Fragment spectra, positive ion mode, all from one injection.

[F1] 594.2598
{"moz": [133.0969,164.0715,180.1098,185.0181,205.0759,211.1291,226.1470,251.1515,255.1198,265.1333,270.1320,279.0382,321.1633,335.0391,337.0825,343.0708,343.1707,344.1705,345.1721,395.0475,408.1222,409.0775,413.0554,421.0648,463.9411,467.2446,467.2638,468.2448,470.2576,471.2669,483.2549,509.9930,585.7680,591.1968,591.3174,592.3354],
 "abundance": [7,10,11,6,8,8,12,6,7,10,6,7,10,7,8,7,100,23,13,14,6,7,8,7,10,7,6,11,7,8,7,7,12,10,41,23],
 "label": ["C5H13N2O2+","C9H10NO2+","C7H15N3NaO+","","C14H9N2+","","","C15H20N2Na+","C11H20NaO5+","","","","","","","","C24H23O2+","","","","","C22H14N2NaO5+ loss of C11H23NO","","","","","","","","C30H35N2O3+ loss of C3H2NNaO3","C32H35O4+ loss of CH2N3NaO2","","","","",""]}
Which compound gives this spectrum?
Composition C33H37N3NaO6+; not identified further. This ion alone may not settle the call. RT = 212 s

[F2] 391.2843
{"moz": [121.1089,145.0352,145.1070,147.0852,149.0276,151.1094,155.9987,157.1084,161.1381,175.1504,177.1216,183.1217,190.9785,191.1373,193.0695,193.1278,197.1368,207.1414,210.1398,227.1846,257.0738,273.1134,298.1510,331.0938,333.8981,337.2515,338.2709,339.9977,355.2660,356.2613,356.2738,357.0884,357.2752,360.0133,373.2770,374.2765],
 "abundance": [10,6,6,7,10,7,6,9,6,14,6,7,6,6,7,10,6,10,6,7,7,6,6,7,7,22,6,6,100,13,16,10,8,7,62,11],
 "label": ["","","","","","","","","","","","","","","","","","","","","","","","","","C24H33O+ loss of 3 H2O","","","C24H35O2+ loss of 2 H2O","","","","","","C24H37O3+ loss of H2O",""]}
What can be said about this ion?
Composition C24H39O4+; not identified further. Class: Steroids and steroid derivatives. RT = 251 s

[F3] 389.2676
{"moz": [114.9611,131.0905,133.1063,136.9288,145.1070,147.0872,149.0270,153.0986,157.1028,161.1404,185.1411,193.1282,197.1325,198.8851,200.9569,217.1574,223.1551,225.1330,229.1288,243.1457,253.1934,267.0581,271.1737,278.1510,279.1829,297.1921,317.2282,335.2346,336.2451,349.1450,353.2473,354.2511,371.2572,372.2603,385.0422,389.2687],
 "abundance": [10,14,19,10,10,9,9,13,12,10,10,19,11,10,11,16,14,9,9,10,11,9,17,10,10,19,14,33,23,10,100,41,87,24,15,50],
 "label": ["","","","","","","","","","","","","C15H17+ loss of C9H20O4","","","C15H21O+ loss of C9H16O3","","","","","C19H25+ loss of C5H12O4","","","","","","C24H29+ loss of H8O4","C24H31O+ loss of 3 H2O","","","C24H33O2+ loss of 2 H2O","","C24H35O3+ loss of H2O","","","C24H37O4+ precursor"]}
Which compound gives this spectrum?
Composition C24H37O4+; not identified further. RT = 255 s.
Ranked candidates: 3,12-Diketocholanic acid, CC(CCC(=O)O)C1CCC2C3CCC4CC(=O)CCC4(C)C3CC(=O)C12C as [M+H]+ (0.25); 7-Ketodeoxycholic acid, CC(CCC(=O)O)C1CCC2C3C(=O)CC4CC(O)CCC4(C)C3CC(O)C12C as [M+H-H2O]+ (0.05); 3beta-Hydroxy-11-oxo-5beta-chol-8-en-24-oic Acid, CC(CCC(=O)O)C1CCC2C3=C(C(=O)CC21C)C1(C)CCC(O)CC1CC3 as [M+H]+ (0.04); none of these (0.66)

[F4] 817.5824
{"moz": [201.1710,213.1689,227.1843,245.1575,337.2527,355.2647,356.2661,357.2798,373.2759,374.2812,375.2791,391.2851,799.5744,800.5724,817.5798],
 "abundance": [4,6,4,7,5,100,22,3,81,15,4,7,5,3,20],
 "label": ["","","","","C24H33O+","C24H35O2+","","","C24H37O3+","","","C24H39O4+","C48H79O9+ loss of H2O","","C48H81O10+ precursor"]}
Annotation?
Composition C48H81O10+; not identified further. Class: Steroids and steroid derivatives. RT = 273 s.
Ranked candidates for C24H40O5 [2M+H]+: cholic acid, CC(CCC(=O)O)C1CCC2C3C(O)CC4CC(O)CCC4(C)C3CC(O)C12C (0.30); none of these (0.70)

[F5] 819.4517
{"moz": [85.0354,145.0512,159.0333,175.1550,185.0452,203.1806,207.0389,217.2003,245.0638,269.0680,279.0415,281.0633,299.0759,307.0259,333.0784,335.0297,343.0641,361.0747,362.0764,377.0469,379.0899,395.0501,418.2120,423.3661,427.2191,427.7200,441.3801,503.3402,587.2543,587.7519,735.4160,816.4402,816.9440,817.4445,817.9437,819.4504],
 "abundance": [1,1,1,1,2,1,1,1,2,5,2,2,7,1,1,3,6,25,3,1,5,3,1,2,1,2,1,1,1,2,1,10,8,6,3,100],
 "label": ["","","","","C8H9O5+","","","","","","","C11H14NaO7+","","","","","","","","","C14H19O12+","","","","C18H35O11+","","","C30H47O6+","","","","","","","","C42H68NaO14+ precursor"]}
Identity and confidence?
Ion C42H68NaO14+, likely [M+Na]+ of C42H68O14; structure open. RT = 283 s.
Ranked candidates for C42H68O14 [M+Na]+: Soyasaponin III, CC1(C)CC(O)C2(C)CCC3(C)C(=CCC4C5(C)CCC(OC6OC(C(=O)O)C(O)C(O)C6OC6OC(CO)C(O)C(O)C6O)C(C)(CO)C5CCC43C)C2C1 (0.34); CC1(C)CC2C3=CCC4C5(C)CCC(OC6OC(C(=O)O)C(O)C(O)C6OC6OC(CO)C(O)C(O)C6O)C(C)(CO)C5CCC4(C)C3(C)CCC2(C)CC1O (0.07); CC1(C)CCC2(CO)C(O)CC3(C)C(=CCC4C5(C)CCC(OC6OC(C(=O)O)C(O)C(O)C6OC6OC(CO)C(O)C(O)C6O)C(C)(C)C5CCC43C)C2C1 (0.06); CC1(C)CCC2(C(=O)O)CCC3(C)C(CCC4C5(C)CCCC(C)(OC6OC(C(=O)O)C(O)C(O)C6OC6OC(CO)C(O)C(O)C6O)C5CCC43C)C2(C)C1 (0.04); none of these (0.49)

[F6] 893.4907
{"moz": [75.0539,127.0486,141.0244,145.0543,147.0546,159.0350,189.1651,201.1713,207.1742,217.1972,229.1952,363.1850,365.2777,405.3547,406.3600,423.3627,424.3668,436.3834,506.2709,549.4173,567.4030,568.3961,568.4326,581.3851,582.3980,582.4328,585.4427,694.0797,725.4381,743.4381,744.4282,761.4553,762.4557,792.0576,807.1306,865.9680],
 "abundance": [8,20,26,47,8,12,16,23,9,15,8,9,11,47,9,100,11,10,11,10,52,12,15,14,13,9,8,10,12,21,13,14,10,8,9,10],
 "label": ["","","","","","","C14H21+","","C14H23O+","","C17H25+","","","","","C30H47O+","","","","C33H57O6+","C36H55O5+","","","","","","C44H57+","","","","","","","","",""]}
Annotation?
Composition C47H73O16+; not identified further. RT = 307 s.
Ranked candidates for C47H72O16 [M+H]+: Soyasaponin gamma-A, CC1=C(O)C(=O)CC(OC2CC(C)(C)CC3C4=CCC5C6(C)CCC(OC7OC(C(=O)O)C(O)C(O)C7OC7OCC(O)C(O)C7O)C(C)(CO)C6CCC5(C)C4(C)CCC23C)O1 (0.31); none of these (0.69)

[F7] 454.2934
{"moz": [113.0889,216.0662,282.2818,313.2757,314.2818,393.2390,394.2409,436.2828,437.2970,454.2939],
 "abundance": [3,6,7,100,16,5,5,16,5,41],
 "label": ["","","","C19H37O3+ loss of C2H8NO4P","","C19H38O6P+ loss of C2H7NO","","C21H43NO6P+ loss of H2O","","C21H45NO7P+ precursor"]}
What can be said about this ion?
lysophosphatidylethanolamine; LPE 16:0; C21H44NO7P; [M+H]+. Branching and the place of the chain on the backbone are not determined. RT = 351 s

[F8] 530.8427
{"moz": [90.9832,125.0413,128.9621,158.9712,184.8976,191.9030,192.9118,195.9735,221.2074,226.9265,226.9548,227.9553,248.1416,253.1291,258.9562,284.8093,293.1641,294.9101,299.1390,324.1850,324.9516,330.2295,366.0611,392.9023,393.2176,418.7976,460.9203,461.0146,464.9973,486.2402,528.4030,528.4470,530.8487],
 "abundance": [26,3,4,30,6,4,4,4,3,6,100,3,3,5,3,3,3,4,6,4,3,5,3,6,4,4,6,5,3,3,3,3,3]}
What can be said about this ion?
No annotation. RT = 578 s

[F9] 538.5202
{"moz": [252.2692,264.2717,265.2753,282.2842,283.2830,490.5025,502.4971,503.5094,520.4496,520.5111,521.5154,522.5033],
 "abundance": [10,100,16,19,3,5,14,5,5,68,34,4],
 "label": ["C17H34N+","","","","","C33H64NO+ loss of CH4O2","C34H64NO+ loss of 2 H2O","","","C34H66NO2+ loss of H2O","",""]}
What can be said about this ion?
Cer 34:1;O2, C34H67NO3, [M+H]+ (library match). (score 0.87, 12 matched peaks). RT = 585 s

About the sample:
Organism or sample type: Homo sapiens
Instrument: impact
Preparation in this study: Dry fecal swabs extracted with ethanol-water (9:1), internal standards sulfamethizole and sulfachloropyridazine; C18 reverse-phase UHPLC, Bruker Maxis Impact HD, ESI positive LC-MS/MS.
Sample metadata: time: day 18; material: feces; extract: ethanol-water (9:1); method: C18 reverse phase, ESI positive, Maxis Impact HD; clinical group: healthy
Dataset: Malawi Legume Study
Keywords: Stool, metabolomics
